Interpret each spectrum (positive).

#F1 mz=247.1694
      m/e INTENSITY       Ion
  95.0859        61  C7H11+
 107.0856        41  C8H11+
 121.1014        49  C9H13+
 124.0871       111
 135.1168        37
 159.1169        54 C12H15+ (C4H8O2 lost)
 165.0912       999 C10H13O2+ (C6H10 lost)
 220.0860        39
 229.1956        78
 247.1690       125 C16H23O2+ (precursor)
What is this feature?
Composition C16H23O2+; not identified further. (p = 0.99). tR 583 s.

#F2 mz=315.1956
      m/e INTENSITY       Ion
 131.0856        34 C10H11+
 145.0648        44 C10H9O+
 147.0805        49 C10H11O+
 171.0805        52 C12H11O+
 187.1117       999 C13H15O+
 199.1118       112 C14H15O+
 213.1274        77 C15H17O+
 227.1430        71 C16H19O+ (C4H8O2 lost)
 269.1898        61
 315.1953       262 C20H27O3+ (precursor)
Which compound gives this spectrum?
[M+H]+, C20H26O3, CC(C)c1ccc2c(c1)C(=O)CC1C(C)(C(=O)O)CCCC21C, 1,4a-dimethyl-9-oxo-7-propan-2-yl-3,4,10,10a-tetrahydro-2H-phenanthrene-1-carboxylic acid [level 2]. tR 587 s.

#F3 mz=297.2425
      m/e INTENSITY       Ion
  57.0706       830   C4H9+
  71.0861       605  C5H11+
  81.0705       487   C6H9+
  85.1017       626  C6H13+
  93.0704       432   C7H9+
  95.0859       999  C7H11+
 109.1012       354  C8H13+
 135.0806       394 C9H11O+
 169.1587       475 C11H21O+
 279.2323       465 C18H31O2+ (H2O lost)
Which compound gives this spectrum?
Composition C18H33O3+; not identified further. (p = 0.98). tR 591 s.

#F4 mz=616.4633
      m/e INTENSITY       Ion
  57.0706       241   C4H9+
  71.0862       306  C5H11+
  73.0655        93  C4H9O+
  85.1017       272  C6H13+
  87.0444        75 C4H7O2+
  89.0603       999 C4H9O2+
 117.0910        56 C6H13O2+
 133.0862       374 C6H13O3+
 177.1120        81 C8H17O4+
 216.9974       146
What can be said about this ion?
Composition C30H66NO11+; not identified further. Likely class: Organooxygen compounds. (p = 0.99). tR 592 s.

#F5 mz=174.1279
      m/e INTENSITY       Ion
 118.0654       188 C8H8N+ (C4H8 lost)
 132.0809       237 C9H10N+ (C3H6 lost)
 133.9303        85
 134.0966        91 C9H12N+ (C3H4 lost)
 145.0887        46
 146.0965       675 C10H12N+ (C2H4 lost)
 151.9407       160
 158.0964        42 C11H12N+ (CH4 lost)
 159.1043        73 C11H13N+•
 174.1278       999 C12H16N+ (precursor)
What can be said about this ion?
Composition C12H16N+; not identified further. (p = 1.00). tR 593 s.

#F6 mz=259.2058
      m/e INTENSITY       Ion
 121.1014       228  C9H13+
 133.1013       235 C10H13+
 149.0962       510 C10H13O+
 159.1169       305 C12H15+
 161.1325       284 C12H17+ (C6H10O lost)
 171.1169       246 C13H15+ (C5H12O lost)
 173.1327       316 C13H17+ (C5H10O lost)
 199.1481       446 C15H19+ (C3H8O lost)
 241.1953       519 C18H25+ (H2O lost)
 259.2056       999 C18H27O+ (precursor)
What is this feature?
Composition C18H27O+; not identified further. (p = 1.00). tR 603 s.

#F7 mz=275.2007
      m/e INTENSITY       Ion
 119.0858       104  C9H11+
 159.1171        95 C12H15+
 161.1328       157 C12H17+
 173.1326       117 C13H17+
 193.1227       277 C12H17O2+ (C6H10 lost)
 201.1274       127 C14H17O+ (C4H10O lost)
 219.1746       248 C15H23O+ (C3H4O lost)
 233.1539       112 C15H21O2+ (C3H6 lost)
 257.1904       131 C18H25O+ (H2O lost)
 275.2008       999 C18H27O2+ (precursor)
Best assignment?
Composition C18H27O2+; not identified further. (p = 1.00). tR 603 s.

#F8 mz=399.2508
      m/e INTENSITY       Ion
  55.0549       319   C4H7+
  57.0706       999   C4H9+
  59.0498        74  C3H7O+
  83.0861       294  C6H11+
  98.9845       183  H4O4P+
 101.0965       516 C6H13O+
 125.0002        69 C2H6O4P+
 143.0103       135 C2H8O5P+
 199.0730       480 C6H16O5P+
 299.1621        60 C12H28O6P+
Best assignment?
[M+H]+, C18H39O7P, CCCCOCCOP(=O)(OCCOCCCC)OCCOCCCC, Tri(butoxyethyl)phosphate [level 2]. tR 604 s.

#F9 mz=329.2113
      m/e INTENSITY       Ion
  57.0707        38
  80.9485        32
 107.0860        34
 161.0960        80 C11H13O+
 201.1275       999 C14H17O+
 213.1275       108 C15H17O+
 227.1429       156 C16H19O+
 265.1950        30
 283.2061        80 C20H27O+ (CH2O2 lost)
 329.2110       397 C21H29O3+ (precursor)
Identity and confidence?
Composition C21H29O3+; not identified further. Likely class: Prenol lipids. (p = 1.00). tR 606 s.
Possible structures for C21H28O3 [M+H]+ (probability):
  Cc1c(C(C)C)ccc2c1C(=O)CC1C(C)(C(=O)O)CCCC21C 0.09
  methyl 7-oxodehydroabietate, COC(=O)C1(C)CCCC2(C)c3ccc(C(C)C)cc3C(=O)CC12 0.07
  Cc1cc2c(cc1C(C)C)C(=O)CC1C(C)(C(=O)O)CCCC21C (in silico) 0.06
  something else 0.78

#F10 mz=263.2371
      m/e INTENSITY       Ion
  57.0705       383   C4H9+
  67.0548       484   C5H7+
  81.0705       888   C6H9+
  95.0862       877  C7H11+
 107.0862       442  C8H11+
 109.1015       999  C8H13+
 121.1013       468  C9H13+
 161.1324       372 C12H17+
 245.2261       534
 263.2367       816 C18H31O+ (precursor)
What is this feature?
Composition C18H31O+; not identified further. (p = 1.00). tR 606 s.

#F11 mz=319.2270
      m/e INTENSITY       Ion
 109.1016       262  C8H13+
 123.1171       217  C9H15+
 151.1117       230 C10H15O+
 199.1484       226 C15H19+
 217.1586       538 C15H21O+
 237.1485       182 C14H21O3+ (C6H10 lost)
 255.2107       478 C19H27+ (CH2O2 + H2O lost)
 263.1644       710 C16H23O3+ (C4H8 lost)
 273.2215       569 C19H29O+ (CH2O2 lost)
 319.2262       999 C20H31O3+ (precursor)
Best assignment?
Likely formula C20H30O3 ([M+H]+, ion C20H31O3+). Likely class: Prenol lipids. (p = 0.90). tR 610 s.

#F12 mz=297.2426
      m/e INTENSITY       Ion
  57.0706       999   C4H9+
  67.0549       391   C5H7+
  71.0861       816  C5H11+
  81.0704       527   C6H9+
  85.1017       447  C6H13+
  95.0860       802  C7H11+
 109.1015       422  C8H13+
 197.1901       374 C13H25O+
 237.2212       681 C16H29O+ (C2H4O2 lost)
 297.2421       751 C18H33O3+ (precursor)
Best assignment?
Composition C18H33O3+; not identified further. (p = 1.00). tR 614 s.

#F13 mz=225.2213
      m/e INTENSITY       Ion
  55.0550       213   C4H7+
  57.0706       187   C4H9+
  67.0549       277   C5H7+
  69.0705       624   C5H9+
  81.0705       589   C6H9+
  83.0861       522  C6H11+
  95.0860       999  C7H11+
  97.1016       221  C7H13+
 109.1015       599  C8H13+
 123.1170       232  C9H15+
Which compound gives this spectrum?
Composition C15H29O+; not identified further. (p = 1.00). tR 615 s.

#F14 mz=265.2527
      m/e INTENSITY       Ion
  55.0549       435   C4H7+
  67.0549       403   C5H7+
  69.0705       999   C5H9+
  81.0704       699   C6H9+
  83.0861       789  C6H11+
  95.0860       692  C7H11+
  97.1016       646  C7H13+
 109.1015       519  C8H13+
 121.1016       405  C9H13+
 265.2517       462 C18H33O+ (precursor)
Best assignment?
C18H34O2, seen as [M+H-H2O]+: FA 18:1. Belongs to fatty acid. tR 619 s.

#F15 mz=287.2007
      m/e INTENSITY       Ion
  71.0135       111 C3H3O2+
 107.0860       110  C8H11+
 119.0858       112  C9H11+
 121.1016       134  C9H13+
 147.1169       143 C11H15+
 157.1019       104 C12H13+
 159.1170       103 C12H15+
 161.1328        99 C12H17+
 269.1897       134
 287.2003       999 C19H27O2+ (precursor)
Best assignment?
Composition C19H27O2+; not identified further. (p = 0.99). tR 619 s.

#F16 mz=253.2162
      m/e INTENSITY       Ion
  57.0706       352   C4H9+
  67.0549       197   C5H7+
  69.0706       256   C5H9+
  71.0498       479  C4H7O+
  71.0862       226  C5H11+
  81.0705       324   C6H9+
  83.0861       230  C6H11+
  95.0860       449  C7H11+
 109.1016       266  C8H13+
 225.2214       999 C15H29O+ (CO lost)
Which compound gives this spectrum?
Composition C16H29O2+; not identified further. Likely class: Fatty Acyls. (p = 1.00). tR 620 s.

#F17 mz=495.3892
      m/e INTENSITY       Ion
  57.0707        65   C4H9+
  74.0970       524
  75.1005        84
  87.0448        37
  89.0602       999 C4H9O2+
 130.0864        28
 133.0861       363 C6H13O3+
 177.1126        65 C8H17O4+
 217.2593       163
 303.3187        36
What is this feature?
Likely formula C26H54O8 ([M+H]+, ion C26H55O8+). Likely class: Organooxygen compounds. (p = 0.90). tR 623 s.
Possible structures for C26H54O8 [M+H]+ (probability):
  Dodecylheptaglycol, CCCCCCCCCCCCOCCOCCOCCOCCOCCOCCOCCO 0.48
  something else 0.52

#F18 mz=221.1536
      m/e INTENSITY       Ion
  57.0706       414   C4H9+
  83.0861       387  C6H11+
 109.1015       538  C8H13+
 111.0807       999 C7H11O+
 121.0650       615  C8H9O+
 137.0961       445 C9H13O+ (C5H8O lost)
 153.0911       449 C9H13O2+ (C5H8 lost)
 175.1483       549 C13H19+ (CH2O2 lost)
 193.1588       589 C13H21O+ (CO lost)
 221.1534       638 C14H21O2+ (precursor)
What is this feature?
Composition C14H21O2+; not identified further. (p = 1.00). tR 626 s.

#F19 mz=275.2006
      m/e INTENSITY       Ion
 107.0859        29
 113.0600        34
 121.1015        32
 163.1481        26
 193.1225        37
 217.1225       140 C14H17O2+ (C4H10 lost)
 219.1380        31
 232.1460       999 C15H20O2+•
 233.1539       110 C15H21O2+ (C3H6 lost)
 275.2008       797 C18H27O2+ (precursor)
What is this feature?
Tentative composition C18H27O2+. (p = 0.70). tR 628 s.

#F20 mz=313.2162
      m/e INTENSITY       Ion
  69.0705       186   C5H9+
 115.0756       256 C6H11O2+
 147.1168       854 C11H15+
 169.1012       592 C13H13+
 171.1168       262 C13H15+
 173.1326       298 C13H17+
 197.1325       210 C15H17+
 211.1481       840 C16H19+
 225.1638       740 C17H21+ (C4H8O2 lost)
 267.2106       999 C20H27+ (CH2O2 lost)
What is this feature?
Composition C21H29O2+; not identified further. (p = 1.00). tR 629 s.

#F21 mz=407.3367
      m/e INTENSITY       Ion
  57.0706       366   C4H9+
  69.0706        27   C5H9+
  71.0862       320  C5H11+
  73.0654        52  C4H9O+
  85.1017       196  C6H13+
  89.0602       999
  97.1016        24  C7H13+
  99.1173        27  C7H15+
 133.0861       245
 177.1122        29
Best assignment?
[M+H]+, C22H46O6, CCCCCCCCCCCCOCCOCCOCCOCCOCCO, Laureth-5 [level 2] Chain isomers are possible. tR 630 s.

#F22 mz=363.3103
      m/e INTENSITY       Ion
  57.0706       358   C4H9+
  71.0862       320  C5H11+
  73.0654        35  C4H9O+
  85.1017       199  C6H13+
  89.0602       999
 107.0707        44 C4H11O3+
 133.0860       220
 151.0965        32 C6H15O4+
 177.1122        26
 195.1227        58 C8H19O5+
Best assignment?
Putatively 3,6,9,12-Tetraoxatetracosan-1-ol (C20H42O5, [M+H]+): CCCCCCCCCCCCOCCOCCOCCOCCO Chain, branch and double-bond positions are not determined. tR 631 s.

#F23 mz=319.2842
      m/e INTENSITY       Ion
  57.0706       424   C4H9+
  71.0862       340  C5H11+
  85.1017       194  C6H13+
  89.0602       999
 107.0707        38 C4H11O3+
 133.0860        94
 151.0966       103 C6H15O4+
Which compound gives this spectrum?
C18H38O4, seen as [M+H]+. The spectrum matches Triethylene Glycol Monododecyl Ether, CCCCCCCCCCCCOCCOCCOCCO (MSI level 2). The spectrum does not place double bonds or branches. tR 631 s.

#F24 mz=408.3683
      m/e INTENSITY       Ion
  57.0706       265   C4H9+
  71.0862       270  C5H11+
  74.0971       308
  85.1016       175  C6H13+
  89.0602       999
  90.0635        84
 107.0708        72 C4H11O3+
 133.0862       345
 195.1229       198 C8H19O5+
 363.3113        94 C20H43O5+ (C2H7N lost)
Best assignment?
Composition C22H50NO5+; not identified further. (p = 0.92). tR 632 s.

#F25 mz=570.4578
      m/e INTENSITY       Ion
  57.0706        26
  74.0970       131
  87.0446        39
  89.0602       999 C4H9O2+
 130.0862        21
 133.0860       508 C6H13O3+
 177.1122       113 C8H17O4+
 371.2277        35
Annotation?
Likely formula C29H60O9 ([M+NH4]+, ion C29H64NO9+). Likely class: Organooxygen compounds. (p = 0.95). tR 636 s.
Possible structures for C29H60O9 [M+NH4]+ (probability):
  CCCCCCCCCCCC(C)OCCOCCOCCOCCOCCOCCOCCOCCO 0.26
  CCCCCCCCCCCCCOCCOCCOCCOCCOCCOCCOCCOCCO 0.14
  CCCCCCCCCCC(CC)OCCOCCOCCOCCOCCOCCOCCOCCO (in silico) 0.04
  CCCCCCC(CCCCCC)OCCOCCOCCOCCOCCOCCOCCOCCO (in silico) 0.03
  something else 0.53

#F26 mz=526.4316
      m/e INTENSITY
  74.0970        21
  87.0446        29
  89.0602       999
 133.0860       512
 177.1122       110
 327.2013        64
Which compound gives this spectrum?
Likely formula C27H56O8 ([M+NH4]+, ion C27H60NO8+). Likely class: Organooxygen compounds. (p = 0.98). tR 636 s.
Possible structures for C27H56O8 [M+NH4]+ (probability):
  CCCCCCCCCCCCCOCCOCCOCCOCCOCCOCCOCCO 0.19
  CCCCCCCCCCCC(C)OCCOCCOCCOCCOCCOCCOCCO (in silico) 0.10
  something else 0.71

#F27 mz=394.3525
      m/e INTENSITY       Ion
  57.0706        35
  71.0862        31
  89.0602       999
 107.0706        79 C4H11O3+
 133.0861       398
 151.0966        62 C6H15O4+
 177.1121        64
 195.1228       479 C8H19O5+
Best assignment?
Likely formula C21H44O5 ([M+NH4]+, ion C21H48NO5+). Likely class: Organooxygen compounds. (p = 0.98). tR 639 s.
Possible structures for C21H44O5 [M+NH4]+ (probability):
  2-[2-[2-(2-tridecoxyethoxy)ethoxy]ethoxy]ethanol, CCCCCCCCCCCCCOCCOCCOCCOCCO 0.13
  2-[2-[2-(2-tridecan-7-yloxyethoxy)ethoxy]ethoxy]ethanol, CCCCCCC(CCCCCC)OCCOCCOCCOCCO 0.06
  CCCCCCCCCCCC(C)OCCOCCOCCOCCO (in silico) 0.04
  something else 0.77

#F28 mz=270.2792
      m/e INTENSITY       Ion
  57.0706       410   C4H9+
  71.0862       481  C5H11+
  76.1091        12
  96.9784        11
 142.0403        12
 158.1541       545 C9H20NO+
 224.2712        16
 270.2794       999 C17H36NO+ (precursor)
Which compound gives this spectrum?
Likely formula C17H35NO ([M+H]+, ion C17H36NO+). (p = 0.97). tR 653 s.
Possible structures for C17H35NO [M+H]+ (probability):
  N,N-bis(2-ethylhexyl)formamide, CCCCC(CC)CN(C=O)CC(CC)CCCC 0.28
  N,N-dioctylformamide, CCCCCCCCN(C=O)CCCCCCCC 0.06
  N-octylnonanamide, CCCCCCCCNC(=O)CCCCCCCC 0.04
  something else 0.62

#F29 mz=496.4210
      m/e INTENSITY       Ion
  57.0706       343   C4H9+
  71.0862       249  C5H11+
  73.0655        48  C4H9O+
  74.0971       999
  85.1018       164  C6H13+
  89.0603       886
  97.1016        33
 133.0861       300
 177.1120        71
 283.1749        31
What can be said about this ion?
Composition C26H58NO7+; not identified further. Likely class: Organooxygen compounds. (p = 0.96). tR 656 s.

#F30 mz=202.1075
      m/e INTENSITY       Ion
  73.0291       999 C3H5O2+
  84.0813        32
 130.0865       484 C6H12NO2+ (C3H4O2 lost)
 156.1020        26
 161.0823        60
 202.1075       447 C9H16NO4+ (precursor)
What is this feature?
Composition C9H16NO4+; not identified further. (p = 0.99). tR 669 s.

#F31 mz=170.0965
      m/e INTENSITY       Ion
  88.9455         7
  91.8998         7
  92.0500       146 C6H6N+ (C6H6 lost)
  93.0578       123 C6H7N+•
 114.1279        27
 170.0965       999 C12H12N+ (precursor)
Which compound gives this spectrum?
Composition C12H12N+; not identified further. Likely class: Benzene and substituted derivatives. (p = 1.00). tR 677 s.

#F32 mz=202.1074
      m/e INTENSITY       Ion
  73.0290       999 C3H5O2+
  84.0813        24
 130.0864       471 C6H12NO2+ (C3H4O2 lost)
 161.0822        37
 202.1074       488 C9H16NO4+ (precursor)
What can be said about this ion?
Composition C9H16NO4+; not identified further. Likely class: Carboxylic acids and derivatives. (p = 0.99). tR 705 s.

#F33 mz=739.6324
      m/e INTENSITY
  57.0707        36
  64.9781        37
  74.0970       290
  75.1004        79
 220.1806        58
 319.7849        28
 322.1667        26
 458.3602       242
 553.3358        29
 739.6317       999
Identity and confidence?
Unknown. tR 708 s.

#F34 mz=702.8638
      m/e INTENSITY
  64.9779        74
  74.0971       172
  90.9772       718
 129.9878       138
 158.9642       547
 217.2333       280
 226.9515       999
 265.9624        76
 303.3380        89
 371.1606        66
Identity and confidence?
Unassigned. tR 758 s.

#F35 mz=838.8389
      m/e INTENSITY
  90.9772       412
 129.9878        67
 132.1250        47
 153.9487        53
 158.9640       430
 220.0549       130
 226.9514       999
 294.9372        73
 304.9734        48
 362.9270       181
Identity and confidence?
Unknown. tR 788 s.

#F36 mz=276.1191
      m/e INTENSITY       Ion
  72.0449       137 C3H6NO+
  73.0290       999 C3H5O2+
  90.0556       144 C3H8NO2+
 187.0713        37
 204.0984       127 C7H14N3O4+ (C3H4O2 lost)
 224.2470        35
 224.2693        29
 230.1120        40
 276.1193       935 C10H18N3O6+ (precursor)
Best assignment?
Composition C10H18N3O6+; not identified further. (p = 0.96). tR 831 s.

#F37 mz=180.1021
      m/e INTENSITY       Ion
  73.0291       956 C3H5O2+
 108.0812       999 C7H10N+ (C3H4O2 lost)
 134.0962        44 C9H12N+ (CH2O2 lost)
 138.1028       164
 180.1013       648 C10H14NO2+ (precursor)
Identity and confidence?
Composition C10H14NO2+; not identified further. (p = 1.00). tR 833 s.
Possible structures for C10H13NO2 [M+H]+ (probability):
  3-hydroxy-N-(4-methylphenyl)propanamide, Cc1ccc(NC(=O)CCO)cc1 0.07
  5-(3-hydroxypropionyl)-2,3-dihydro-1H-pyrrolizine, O=C(CCO)c1ccc2n1CCC2 0.03
  something else 0.90

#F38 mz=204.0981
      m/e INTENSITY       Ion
  72.0450       372 C3H6NO+
  73.0290       696 C3H5O2+
  86.0718        51 C3H8N3+
  90.0554       389 C3H8NO2+
 112.0872        25
 115.0500        23
 132.0768       220 C4H10N3O2+ (C3H4O2 lost)
 150.1331        15
 158.0923        75 C6H12N3O2+ (CH2O2 lost)
 204.0980       999 C7H14N3O4+ (precursor)
What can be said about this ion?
Tentative composition C7H14N3O4+. (p = 0.82). tR 834 s.

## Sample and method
Instrument: Q Exactive HF
Preparation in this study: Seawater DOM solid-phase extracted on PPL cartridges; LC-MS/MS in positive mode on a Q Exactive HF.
Method: LC-MS/MS positive mode, Q Exactive HF
Run type: pooled QC
Data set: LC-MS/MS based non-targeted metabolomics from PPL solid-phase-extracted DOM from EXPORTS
